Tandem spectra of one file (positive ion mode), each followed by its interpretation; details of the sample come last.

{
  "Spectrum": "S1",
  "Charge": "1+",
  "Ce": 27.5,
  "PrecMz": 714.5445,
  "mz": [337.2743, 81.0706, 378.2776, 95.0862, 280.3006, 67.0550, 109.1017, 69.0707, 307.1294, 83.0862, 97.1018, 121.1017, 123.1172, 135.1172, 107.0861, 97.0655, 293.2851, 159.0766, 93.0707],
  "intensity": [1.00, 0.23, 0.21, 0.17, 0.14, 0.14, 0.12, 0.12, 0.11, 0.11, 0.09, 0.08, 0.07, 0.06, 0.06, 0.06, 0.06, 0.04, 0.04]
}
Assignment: The ion is C40H77NO7P+. Confidence 0.98. It comes off at 708 s.

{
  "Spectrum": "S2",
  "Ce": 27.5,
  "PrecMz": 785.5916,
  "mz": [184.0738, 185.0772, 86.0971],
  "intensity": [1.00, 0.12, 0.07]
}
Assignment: Unknown. It comes off at 700 s.

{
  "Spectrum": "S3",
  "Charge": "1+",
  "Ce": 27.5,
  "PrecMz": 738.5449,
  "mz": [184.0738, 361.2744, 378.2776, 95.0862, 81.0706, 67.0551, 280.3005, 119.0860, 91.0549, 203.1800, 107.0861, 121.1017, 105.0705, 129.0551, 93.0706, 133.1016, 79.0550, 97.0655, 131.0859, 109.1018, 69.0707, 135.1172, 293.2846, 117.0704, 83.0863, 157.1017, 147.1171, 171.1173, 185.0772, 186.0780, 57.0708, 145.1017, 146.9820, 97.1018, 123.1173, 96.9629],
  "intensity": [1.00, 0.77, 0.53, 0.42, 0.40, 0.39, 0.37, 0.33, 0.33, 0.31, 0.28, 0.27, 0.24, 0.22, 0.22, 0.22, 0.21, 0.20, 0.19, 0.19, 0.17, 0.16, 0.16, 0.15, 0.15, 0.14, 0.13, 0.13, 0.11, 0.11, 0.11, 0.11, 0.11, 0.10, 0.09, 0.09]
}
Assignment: The ion is C42H77NO7P+. Class: Glycerophospholipids. Confidence 0.98. It comes off at 687 s.

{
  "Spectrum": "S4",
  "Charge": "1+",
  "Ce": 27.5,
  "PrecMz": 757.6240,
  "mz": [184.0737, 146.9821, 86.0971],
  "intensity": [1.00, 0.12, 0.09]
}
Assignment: Lipid SM 38:2;O2 (C43H85N2O6P, [M+H]+); chains and positions are not fixed. Confidence 0.95. It comes off at 686 s.

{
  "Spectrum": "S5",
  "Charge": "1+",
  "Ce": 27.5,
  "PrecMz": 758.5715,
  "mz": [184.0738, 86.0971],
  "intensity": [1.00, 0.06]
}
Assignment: phosphatidylcholine; PC 34:2; C42H80NO8P; [M+H]+. It comes off at 690 s.

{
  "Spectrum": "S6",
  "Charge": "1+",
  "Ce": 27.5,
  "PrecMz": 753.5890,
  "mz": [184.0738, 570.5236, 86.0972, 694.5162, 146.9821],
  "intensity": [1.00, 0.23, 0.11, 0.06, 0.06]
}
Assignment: Fragments: 694.5162 C38H74NNaO6P+, 570.5236 C36H69NNaO2+, 146.9821 C2H5NaO4P+, 86.0972 C5H12N+. The ion is C41H83N2NaO6P+. Confidence 0.91. It comes off at 684 s.

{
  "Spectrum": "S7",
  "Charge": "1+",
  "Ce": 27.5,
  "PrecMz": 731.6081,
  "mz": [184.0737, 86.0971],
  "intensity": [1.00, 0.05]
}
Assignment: Main product ions: 184.0737 C5H15NO4P+, 86.0971 C5H12N+. sphingomyelin; SM 36:1;O2; C41H83N2O6P; [M+H]+. It comes off at 685 s.

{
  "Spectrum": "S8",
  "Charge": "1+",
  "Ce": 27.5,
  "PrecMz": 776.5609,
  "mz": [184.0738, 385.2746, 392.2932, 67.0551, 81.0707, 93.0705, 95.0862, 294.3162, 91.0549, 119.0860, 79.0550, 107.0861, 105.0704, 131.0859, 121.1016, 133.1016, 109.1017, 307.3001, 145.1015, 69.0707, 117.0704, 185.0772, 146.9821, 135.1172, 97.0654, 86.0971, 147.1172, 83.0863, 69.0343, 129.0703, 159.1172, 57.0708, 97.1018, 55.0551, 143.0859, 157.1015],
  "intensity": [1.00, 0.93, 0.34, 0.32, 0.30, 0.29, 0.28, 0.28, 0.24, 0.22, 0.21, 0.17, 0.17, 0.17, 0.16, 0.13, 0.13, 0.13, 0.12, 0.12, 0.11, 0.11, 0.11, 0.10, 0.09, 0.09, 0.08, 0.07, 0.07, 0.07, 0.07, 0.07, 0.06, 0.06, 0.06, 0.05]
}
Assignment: The ion is C45H79NO7P+. Confidence 0.96. It comes off at 704 s.

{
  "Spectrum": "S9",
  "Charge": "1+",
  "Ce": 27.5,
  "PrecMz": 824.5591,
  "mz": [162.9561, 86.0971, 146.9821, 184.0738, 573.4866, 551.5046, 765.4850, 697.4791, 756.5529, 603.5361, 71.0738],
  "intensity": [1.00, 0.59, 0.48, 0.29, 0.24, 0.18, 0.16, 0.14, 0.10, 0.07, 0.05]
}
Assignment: Lipid PC 36:2 (C44H84NO8P, [M+K]+); chains and positions are not fixed. This ion alone may not settle the call. Confidence 0.90. It comes off at 688 s.

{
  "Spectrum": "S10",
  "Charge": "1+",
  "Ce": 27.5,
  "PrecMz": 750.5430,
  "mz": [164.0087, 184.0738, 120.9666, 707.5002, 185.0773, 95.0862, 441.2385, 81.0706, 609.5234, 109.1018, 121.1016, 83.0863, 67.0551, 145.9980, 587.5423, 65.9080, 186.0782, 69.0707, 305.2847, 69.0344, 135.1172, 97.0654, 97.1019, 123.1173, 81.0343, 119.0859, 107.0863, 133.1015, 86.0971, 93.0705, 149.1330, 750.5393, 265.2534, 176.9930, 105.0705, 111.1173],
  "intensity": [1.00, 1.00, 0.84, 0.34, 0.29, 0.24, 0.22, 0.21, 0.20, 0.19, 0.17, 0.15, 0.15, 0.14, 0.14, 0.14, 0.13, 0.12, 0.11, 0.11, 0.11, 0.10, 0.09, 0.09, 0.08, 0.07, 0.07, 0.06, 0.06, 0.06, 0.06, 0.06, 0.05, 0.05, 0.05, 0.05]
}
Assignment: The ion is C41H78NNaO7P+. Confidence 0.94. It comes off at 726 s.

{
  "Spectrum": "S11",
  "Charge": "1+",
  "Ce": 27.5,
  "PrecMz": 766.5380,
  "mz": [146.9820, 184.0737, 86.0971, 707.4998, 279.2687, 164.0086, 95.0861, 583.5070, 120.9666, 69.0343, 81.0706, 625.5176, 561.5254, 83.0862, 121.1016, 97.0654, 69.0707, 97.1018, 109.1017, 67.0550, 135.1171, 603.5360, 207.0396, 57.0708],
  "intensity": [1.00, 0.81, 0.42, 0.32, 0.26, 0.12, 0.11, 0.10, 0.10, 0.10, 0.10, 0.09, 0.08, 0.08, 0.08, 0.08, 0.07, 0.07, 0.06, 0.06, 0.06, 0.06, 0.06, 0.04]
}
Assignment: The ion is C41H78NNaO8P+. Class: Glycerophospholipids. This ion alone may not settle the call. Confidence 0.97. It comes off at 714 s.

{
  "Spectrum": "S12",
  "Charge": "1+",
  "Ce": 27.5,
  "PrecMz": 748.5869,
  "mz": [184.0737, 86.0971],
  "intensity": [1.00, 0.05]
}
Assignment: Fragment formulas: 184.0737 C5H15NO4P+, 86.0971 C5H12N+. Likely formula C41H82NO8P ([M+H]+, ion C41H83NO8P+). Confidence 0.99. It comes off at 696 s.

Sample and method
Species: Homo sapiens
Mass spectrometer: Thermo Q Exactive Orbitrap
Study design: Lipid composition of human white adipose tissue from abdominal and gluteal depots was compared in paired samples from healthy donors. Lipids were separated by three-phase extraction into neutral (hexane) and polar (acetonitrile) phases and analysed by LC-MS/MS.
Material: adipose tissue
Clinical group: healthy
Extract: acetonitrile phase (polar lipids)
Run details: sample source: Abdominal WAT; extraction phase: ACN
Dataset: Lipidomic analysis of human abdominal and gluteal white adipose tissue depots
Accession: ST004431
